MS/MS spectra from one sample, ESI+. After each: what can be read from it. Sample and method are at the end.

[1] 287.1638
[269.1534,100%] [C18H21O2+ (loss of H2O)] [287.1635,35%] [C18H23O3+ (precursor)] [270.1070,11%] [171.0804,10%] [C12H11O+] [255.0836,8%] [252.0967,6%] [269.0985,4%]
-> The ion is C18H23O3+. tR 9.5 min.

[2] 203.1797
[203.1795,100%] [C15H23+ (precursor)] [147.1169,37%] [C11H15+ (loss of C4H8)] [95.0856,31%] [C7H11+] [119.0856,29%] [C9H11+ (loss of C6H12)] [105.0699,26%] [C8H9+ (loss of C7H14)] [133.1011,25%] [C10H13+ (loss of C5H10)] [109.1012,25%] [C8H13+ (loss of C7H10)] [107.0855,21%] [C8H11+ (loss of C7H12)] [81.0700,18%] [C6H9+] [175.1481,17%] [C13H19+ (loss of C2H4)]
[161.1326,15%] [C12H17+ (loss of C3H6)] [121.1011,13%] [C9H13+ (loss of C6H10)] [93.0699,12%] [C7H9+] [175.1120,12%] [97.1012,8%] [C7H13+] [83.0857,7%] [C6H11+] [91.0213,7%] [159.0236,6%] [160.0219,5%] [123.1169,5%] [C9H15+ (loss of C6H8)]
[129.0545,5%] [111.0441,5%] [91.0538,4%] [C7H7+] [101.0598,4%] [157.1013,4%] [135.1170,3%] [C10H15+ (loss of C5H8)] [77.0058,3%] [161.0963,3%] [161.0596,3%] [105.0367,2%]
[145.1012,2%] [C11H13+ (loss of C4H10)] [159.1171,2%] [C12H15+ (loss of C3H8)] [79.0544,2%] [C6H7+] [131.0856,2%] [C10H11+ (loss of C5H12)] [185.1332,2%] [147.0653,2%]
-> The ion is C15H23+. tR 9.6 min.

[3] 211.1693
[95.0856,100%] [C7H11+] [175.1483,59%] [C13H19+ (loss of 2 H2O)] [109.1012,55%] [C8H13+] [81.0701,47%] [C6H9+] [83.0857,33%] [C6H11+] [133.1012,32%] [C10H13+ (loss of C3H10O2)] [119.0856,27%] [193.1588,27%] [C13H21O+ (loss of H2O)] [97.1012,23%] [C7H13+] [93.0699,19%] [C7H9+]
[151.1482,17%] [C11H19+ (loss of C2H4O2)] [147.1168,15%] [C11H15+ (loss of C2H8O2)] [211.1689,14%] [C13H23O2+ (precursor)] [107.0856,14%] [C8H11+] [105.0699,14%] [C8H9+] [97.0649,14%] [C6H9O+] [149.1326,13%] [C11H17+ (loss of C2H6O2)] [91.0542,12%] [C7H7+] [135.1168,11%] [C10H15+ (loss of C3H8O2)] [111.0805,10%] [C7H11O+]
[79.0544,9%] [C6H7+] [137.0961,9%] [C9H13O+ (loss of C4H10O)] [121.1012,9%] [C9H13+ (loss of C4H10O2)] [85.0649,7%] [C5H9O+] [123.0805,7%] [C8H11O+ (loss of C5H12O)] [123.1168,5%] [C9H15+ (loss of C4H8O2)] [99.0806,4%] [C6H11O+]
-> The ion is C13H23O2+. tR 9.7 min.

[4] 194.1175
[194.1176,100%] [C11H16NO2+ (precursor)] [135.0440,50%] [C8H7O2+ (loss of C3H9N)] [107.0491,4%] [C7H7O+ (loss of C4H9NO)]
-> The ion is C11H16NO2+. tR 9.5 min.

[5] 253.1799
[143.1067,100%] [107.0855,99%] [C8H11+] [81.0701,97%] [C6H9+] [109.1013,90%] [C8H13+] [147.1169,82%] [C11H15+] [125.0961,82%] [C8H13O+] [235.1696,81%] [C15H23O2+ (loss of H2O)] [133.1011,79%] [C10H13+] [235.1331,74%] [207.1380,73%]
[217.1587,68%] [C15H21O+ (loss of 2 H2O)] [93.0700,65%] [C7H9+] [95.0855,63%] [C7H11+] [119.0857,56%] [C9H11+] [253.1794,52%] [C15H25O3+ (precursor)] [217.1229,52%] [149.0963,51%] [C10H13O+] [105.0697,50%] [C8H9+] [121.1012,49%] [C9H13+] [151.1119,48%] [C10H15O+]
[109.0648,47%] [C7H9O+] [189.1642,47%] [161.1329,42%] [C12H17+ (loss of C3H8O3)] [175.1120,39%] [C12H15O+ (loss of C3H10O2)] [199.1481,39%] [137.0598,39%] [175.1483,39%] [C13H19+ (loss of C2H6O3)] [111.0805,38%] [C7H11O+] [189.1276,36%] [C13H17O+ (loss of C2H8O2)] [123.1170,35%] [C9H15+]
[85.0648,35%] [C5H9O+] [97.1012,33%] [C7H13+] [159.1171,33%] [C12H15+ (loss of C3H10O3)] [145.1014,30%] [79.0543,27%] [C6H7+] [83.0858,27%] [C6H11+]
-> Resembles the [M+H-H2O]+ spectrum of 5-hydroxyculmorin (CC1(C)C(O)CCC2(C)C3C(O)CC2(C)C(O)C31, m/z 237.1849); the precursor differs by +O. (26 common, 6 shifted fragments) Ion formula C15H25O3+. The formula is firmer than the structure. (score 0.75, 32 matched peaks). tR 9.2 min.

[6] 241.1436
[139.0754,100%] [C8H11O2+] [195.1380,68%] [C12H19O2+ (loss of CH2O2)] [111.0805,50%] [C7H11O+] [121.1012,19%] [C9H13+] [95.0856,18%] [C7H11+] [223.1693,17%] [109.1012,17%] [C8H13+] [107.0855,14%] [C8H11+] [93.0699,13%] [C7H9+] [99.0804,13%] [C6H11O+]
[81.0700,13%] [C6H9+] [205.1591,12%] [85.0649,11%] [C5H9O+] [83.0857,10%] [C6H11+] [135.1169,10%] [C10H15+] [123.1168,10%] [C9H15+] [223.1328,9%] [C13H19O3+ (loss of H2O)] [149.1327,9%] [C11H17+ (loss of C2H4O4)] [177.1637,8%] [97.0648,6%] [C6H9O+]
[241.1431,6%] [C13H21O4+ (precursor)] [163.1486,6%] [C12H19+ (loss of CH2O4)] [187.1487,6%] [79.0543,6%] [C6H7+] [151.1483,5%] [C11H19+ (loss of C2H2O4)] [119.0855,5%] [C9H11+] [123.0807,5%] [C8H11O+] [205.1237,5%] [97.1013,5%] [C7H13+] [177.1275,4%] [C12H17O+ (loss of CH2O2 + H2O)]
[153.0910,4%] [C9H13O2+ (loss of C4H8O2)] [125.0961,4%] [C8H13O+] [135.0804,4%] [C9H11O+] [149.0963,4%] [C10H13O+ (loss of C3H8O3)] [105.0700,4%] [C8H9+]
-> The ion is C13H21O4+. tR 9.2 min.

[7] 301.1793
[85.0649,100%] [C5H9O+] [265.1584,27%] [C19H21O+ (loss of 2 H2O)] [225.1275,15%] [C16H17O+ (loss of C3H8O2)] [223.1483,8%] [C17H19+ (loss of C2H6O3)] [155.0855,7%] [C12H11+] [221.0591,7%] [283.1684,7%] [C19H23O2+ (loss of H2O)] [301.1791,7%] [C19H25O3+ (precursor)] [199.1116,6%] [C14H15O+] [195.1168,5%] [C15H15+]
[207.1168,5%] [C16H15+ (loss of C3H10O3)] [247.1481,5%] [C19H19+ (loss of 3 H2O)]
-> Tentative composition C19H25O3+. Another ion of the same compound would help confirm this. tR 9.1 min.

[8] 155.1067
[95.0856,100%] [C7H11+ (loss of C2H4O2)] [109.1012,44%] [C8H13+ (loss of CH2O2)] [85.0285,31%] [C4H5O2+ (loss of C5H10)] [93.0699,20%] [C7H9+ (loss of C2H6O2)] [99.0805,19%] [C6H11O+ (loss of C3H4O)] [119.0856,14%] [C9H11+ (loss of 2 H2O)] [137.0961,13%] [C9H13O+ (loss of H2O)] [127.1118,12%] [C8H15O+ (loss of CO)] [91.0543,9%] [C7H7+ (loss of C2H8O2)] [81.0701,9%] [C6H9+ (loss of C3H6O2)]
[155.1067,8%] [C9H15O2+ (precursor)] [95.0492,8%] [C6H7O+ (loss of C3H8O)] [113.9637,7%] [99.0440,7%] [C5H7O2+ (loss of C4H8)] [113.0598,6%] [C6H9O2+ (loss of C3H6)] [81.0337,5%] [C5H5O+ (loss of C4H10O)] [131.9743,5%]
-> The ion is C9H15O2+. tR 9.1 min.

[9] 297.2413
[95.0856,100%] [C7H11+] [81.0700,86%] [C6H9+] [109.1012,65%] [C8H13+] [121.1013,54%] [C9H13+] [279.2318,46%] [C18H31O2+ (loss of H2O)] [135.1167,38%] [C10H15+] [107.0856,37%] [C8H11+] [280.0908,31%] [123.1167,29%] [C9H15+] [147.1170,26%] [C11H15+]
[93.0700,26%] [C7H9+] [119.0856,23%] [C9H11+] [105.0700,20%] [C8H9+] [133.1012,20%] [C10H13+] [161.1328,19%] [C12H17+] [261.1871,18%] [97.1013,18%] [C7H13+] [79.0545,18%] [C6H7+] [261.2190,17%] [297.2383,16%]
[149.1327,16%] [C11H17+] [145.1011,15%] [C11H13+] [279.1964,14%] [83.0856,14%] [C6H11+] [99.0806,14%] [C6H11O+] [149.0961,13%] [C10H13O+] [153.0909,13%] [C9H13O2+] [85.0650,13%] [C5H9O+] [173.1324,13%] [111.0803,12%] [C7H11O+]
[135.0806,12%] [C9H11O+] [97.0648,12%] [C6H9O+] [159.1170,11%] [C12H15+] [232.9287,11%] [137.1325,10%] [C10H17+] [165.1276,10%] [C11H17O+]
-> The ion is C18H33O3+. tR 9.7 min.

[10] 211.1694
[95.0855,100%] [C7H11+] [175.1482,63%] [C13H19+ (loss of 2 H2O)] [109.1012,57%] [C8H13+] [81.0701,52%] [C6H9+] [133.1012,34%] [C10H13+ (loss of C3H10O2)] [83.0857,33%] [C6H11+] [119.0855,30%] [193.1587,28%] [C13H21O+ (loss of H2O)] [97.1012,26%] [C7H13+] [123.1168,25%] [C9H15+ (loss of C4H8O2)]
[151.1483,24%] [C11H19+ (loss of C2H4O2)] [147.1169,22%] [C11H15+ (loss of C2H8O2)] [93.0699,20%] [C7H9+] [107.0855,16%] [C8H11+] [105.0698,15%] [C8H9+] [97.0648,15%] [C6H9O+] [211.1688,15%] [C13H23O2+ (precursor)] [91.0542,14%] [C7H7+] [149.1327,12%] [C11H17+ (loss of C2H6O2)] [121.1011,11%] [C9H13+ (loss of C4H10O2)]
[137.0960,11%] [C9H13O+ (loss of C4H10O)] [79.0544,10%] [C6H7+] [111.0803,10%] [C7H11O+] [135.1169,9%] [C10H15+ (loss of C3H8O2)] [85.0650,8%] [C5H9O+] [123.0803,8%] [C8H11O+ (loss of C5H12O)] [193.1223,7%] [165.1274,6%] [151.1124,6%] [C10H15O+ (loss of C3H8O)] [109.0649,5%] [C7H9O+]
[99.0439,5%] [C5H7O2+]
-> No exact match. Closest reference: 3-hydroxylauric acid, CCCCCCCCCC(O)CC(=O)O ([M+H-H2O]+ 199.1693), shifted by +12.0000 (+C). (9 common, 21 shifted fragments) Ion formula C13H23O2+. The link is tentative. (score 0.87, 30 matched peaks). tR 9.7 min.

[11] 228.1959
[95.0855,100%] [C7H11+] [175.1482,77%] [C13H19+ (loss of 2 H2O + NH3)] [109.1012,70%] [C8H13+] [81.0700,40%] [C6H9+] [83.0856,36%] [C6H11+] [193.1587,31%] [C13H21O+ (loss of H2O + NH3)] [97.1012,28%] [C7H13+] [133.1012,22%] [C10H13+ (loss of C3H13NO2)] [119.0855,19%] [C9H11+] [228.1962,14%] [C13H26NO2+ (precursor)]
[147.1169,13%] [C11H15+ (loss of C2H11NO2)] [93.0699,13%] [C7H9+] [151.1482,12%] [C11H19+ (loss of C2H7NO2)] [111.0805,12%] [C7H11O+] [211.1694,10%] [C13H23O2+ (loss of NH3)] [97.0648,10%] [C6H9O+] [137.0961,10%] [107.0855,9%] [C8H11+] [123.1168,9%] [C9H15+] [85.0649,9%] [C5H9O+]
[163.9404,8%] [135.1167,8%] [C10H15+ (loss of C3H11NO2)] [105.0699,8%] [C8H9+] [149.1325,7%] [C11H17+ (loss of C2H9NO2)] [121.1012,6%] [C9H13+] [123.0804,6%] [C8H11O+] [181.9508,6%] [91.0543,6%] [C7H7+] [85.1013,5%] [C6H13+] [79.0545,5%] [C6H7+]
[99.0805,5%] [C6H11O+] [111.1168,4%] [C8H15+] [151.1120,4%] [C10H15O+ (loss of C3H11NO)]
-> The ion is C13H26NO2+. Likely class: Fatty Acyls. tR 9.6 min.

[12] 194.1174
[194.1176,100%] [C11H16NO2+ (precursor)] [135.0441,49%] [C8H7O2+ (loss of C3H9N)] [107.0492,4%] [C7H7O+ (loss of C4H9NO)]
-> The ion is C11H16NO2+. tR 9.3 min.

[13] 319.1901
[319.1890,100%] [C19H27O4+ (precursor)] [301.1791,48%] [C19H25O3+ (loss of H2O)] [85.0649,39%] [C5H9O+] [301.2155,34%] [283.1695,29%] [C19H23O2+ (loss of 2 H2O)] [81.0701,28%] [C6H9+] [107.0856,27%] [C8H11+] [109.1011,27%] [C8H13+] [95.0857,23%] [C7H11+] [119.0854,23%] [C9H11+]
[93.0700,19%] [C7H9+] [243.1747,18%] [C17H23O+ (loss of C2H4O3)] [121.1013,17%] [C9H13+] [213.1281,16%] [C15H17O+] [123.1172,16%] [C9H15+] [265.1584,16%] [C19H21O+ (loss of 3 H2O)] [187.0758,16%] [C12H11O2+] [255.1742,16%] [C18H23O+ (loss of CH2O2 + H2O)] [105.0701,16%] [C8H9+] [145.1015,15%] [C11H13+]
[135.0807,15%] [C9H11O+] [273.1849,14%] [C18H25O2+ (loss of CH2O2)] [241.1229,14%] [C16H17O2+ (loss of C3H10O2)] [125.0962,14%] [C8H13O+] [259.1687,14%] [C17H23O2+ (loss of C2H4O2)] [241.1588,14%] [C17H21O+ (loss of C2H6O3)] [283.2058,14%] [161.0966,13%] [C11H13O+] [133.1015,13%] [C10H13+] [123.0806,13%] [C8H11O+]
[119.0494,13%] [C8H7O+] [171.1170,13%] [C13H15+] [131.0856,12%] [C10H11+] [199.1116,12%] [C14H15O+] [147.1172,12%] [C11H15+] [121.0649,12%] [C8H9O+]
-> The ion is C19H27O4+. tR 9.4 min.

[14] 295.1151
[295.1144,100%] [C13H20NaO6+ (precursor)] [209.0784,24%] [C9H14NaO4+ (loss of C4H6O2)] [195.0627,18%] [C8H12NaO4+] [277.2153,6%] [95.0855,5%] [C7H11+] [277.1789,4%] [81.0700,4%] [C6H9+] [278.0751,4%] [109.1013,4%] [C8H13+] [121.1013,4%] [C9H13+]
[107.0856,3%] [C8H11+] [254.2846,3%] [259.2059,3%] [93.0698,3%] [C7H9+] [133.1012,3%] [C10H13+] [135.1167,2%] [C10H15+] [125.0960,2%] [C8H13O+] [147.1167,2%] [C11H15+] [231.1756,2%] [137.0960,2%] [C9H13O+]
[79.0544,2%] [C6H7+] [123.1168,2%] [C9H15+] [259.1689,2%] [119.0856,2%] [C9H11+] [149.1328,2%] [C11H17+] [173.1326,2%] [105.0697,2%] [C8H9+] [145.1006,2%] [C11H13+] [111.0803,2%] [C7H11O+] [109.0259,2%] [C4H6NaO2+]
[159.1171,2%] [C12H15+] [123.0802,2%] [C8H11O+] [151.1116,2%] [C10H15O+] [161.1325,1%] [83.0856,1%] [C6H11+] [97.1013,1%] [C7H13+]
-> Likely formula C13H20O6 ([M+Na]+, ion C13H20NaO6+). tR 9.6 min.

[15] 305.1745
[205.0861,100%] [C12H13O3+] [269.1534,34%] [C18H21O2+ (loss of 2 H2O)] [287.1640,28%] [C18H23O3+ (loss of H2O)] [251.1430,21%] [C18H19O+ (loss of 3 H2O)] [211.1118,17%] [C15H15O+ (loss of C3H10O3)] [305.1739,16%] [C18H25O4+ (precursor)] [217.0862,12%] [C13H13O3+ (loss of C5H12O)] [91.0542,5%] [C7H7+] [163.0755,5%] [C10H11O2+]
-> The ion is C18H25O4+. tR 9.4 min.

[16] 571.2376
[571.2363,100%] [C25H40NaO13+ (precursor)] [281.0992,19%] [C12H18NaO6+] [295.1147,18%] [C13H20NaO6+] [195.0630,16%] [C8H12NaO4+] [313.1252,13%] [C13H22NaO7+] [367.1360,11%] [C16H24NaO8+] [467.1893,11%] [381.1515,11%] [C17H26NaO8+] [399.1619,11%] [C17H28NaO9+] [209.0785,9%] [C9H14NaO4+]
[485.1992,8%] [299.1095,5%] [C12H20NaO7+] [227.0894,5%] [C9H16NaO5+] [213.0733,4%] [C8H14NaO5+] [385.1490,2%] [305.1721,2%] [C16H26NaO4+] [127.0364,1%] [C4H8NaO3+]
-> Likely formula C25H40O13 ([M+Na]+, ion C25H40NaO13+). Likely class: Carboxylic acids and derivatives. tR 9.7 min.
Ranked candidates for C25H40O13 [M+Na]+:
  COC(=O)CC(C)OC(=O)CC(C)OC(=O)CC(C)OC(=O)CC(C)OC(=O)CC(C)OC(=O)CC(C)O (in silico), p=8%
  CCC(O)C(=O)OC(CC)C(=O)OC(CC)C(=O)OC(CC)C(=O)OC(CC)C(=O)OC(CC)C(=O)OC, p=5%
  none of these, p=87%

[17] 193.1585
[193.1590,100%] [C13H21O+ (precursor)] [175.1482,86%] [C13H19+ (loss of H2O)] [133.1012,40%] [C10H13+ (loss of C3H8O)] [95.0855,33%] [C7H11+ (loss of C6H10O)] [119.0855,32%] [C9H11+ (loss of C4H10O)] [93.0699,23%] [C7H9+] [109.1013,22%] [C8H13+ (loss of C5H8O)] [81.0700,21%] [C6H9+] [135.1169,21%] [C10H15+ (loss of C3H6O)] [120.0526,21%]
[107.0855,21%] [C8H11+ (loss of C5H10O)] [109.0648,19%] [C7H9O+ (loss of C6H12)] [105.0700,18%] [C8H9+ (loss of C5H12O)] [149.1323,18%] [C11H17+ (loss of C2H4O)] [147.1169,17%] [C11H15+ (loss of C2H6O)] [149.0234,15%] [121.1012,14%] [C9H13+ (loss of C4H8O)] [119.0493,14%] [123.1169,11%] [C9H15+ (loss of C4H6O)] [137.0961,10%] [C9H13O+ (loss of C4H8)]
[91.0542,9%] [C7H7+] [79.0545,9%] [C6H7+] [97.0649,7%] [C6H9O+ (loss of C7H12)] [83.0857,5%] [C6H11+] [85.0650,5%] [C5H9O+] [95.0493,5%] [C6H7O+ (loss of C7H14)] [111.0806,5%] [C7H11O+ (loss of C6H10)] [131.0607,4%] [97.1014,4%] [C7H13+ (loss of C6H8O)] [99.0804,4%] [C6H11O+ (loss of C7H10)]
[123.0804,4%] [C8H11O+ (loss of C5H10)] [83.0494,4%] [C5H7O+] [151.1116,4%] [C10H15O+ (loss of C3H6)]
-> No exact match. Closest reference: 12-Hydroxy lauric acid, O=C(O)CCCCCCCCCCCO ([M+H-2H2O]+ 181.1587), shifted by +12.0000 (+C). (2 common, 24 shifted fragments) That gives C13H21O+. The link is tentative. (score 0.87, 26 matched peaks). tR 9.6 min.

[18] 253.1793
[143.1067,100%] [C8H15O2+] [125.0961,53%] [C8H13O+] [119.0856,36%] [C9H11+] [147.1168,32%] [C11H15+] [107.0855,27%] [C8H11+] [217.1589,22%] [C15H21O+ (loss of 2 H2O)] [235.1694,21%] [C15H23O2+ (loss of H2O)] [81.0701,18%] [C6H9+] [133.1012,15%] [C10H13+] [95.0855,11%] [C7H11+]
[105.0699,11%] [C8H9+] [145.1012,11%] [253.1795,10%] [C15H25O3+ (precursor)] [167.1067,9%] [C10H15O2+ (loss of C5H10O)] [109.1012,9%] [C8H13+] [93.0699,9%] [C7H9+] [121.1012,9%] [C9H13+] [83.0492,8%] [C5H7O+] [159.1171,8%] [C12H15+ (loss of C3H10O3)] [111.0805,7%] [C7H11O+]
[175.1484,7%] [C13H19+ (loss of C2H6O3)] [207.1376,7%] [C13H19O2+ (loss of C2H6O)] [85.0649,7%] [C5H9O+] [109.0648,7%] [C7H9O+] [97.1011,6%] [C7H13+] [189.1638,6%] [C14H21+ (loss of CH2O2 + H2O)] [157.1011,6%] [C12H13+ (loss of C3H12O3)] [175.1120,6%] [C12H15O+ (loss of C3H10O2)] [151.1118,6%] [C10H15O+] [235.1329,6%]
[149.0962,6%] [C10H13O+] [189.1277,6%] [C13H17O+ (loss of C2H8O2)] [97.0648,5%] [C6H9O+] [199.1483,5%] [C15H19+ (loss of 3 H2O)] [91.0543,5%] [C7H7+] [147.0802,5%]
-> Likely formula C15H24O3 ([M+H]+, ion C15H25O3+). tR 9.1 min.
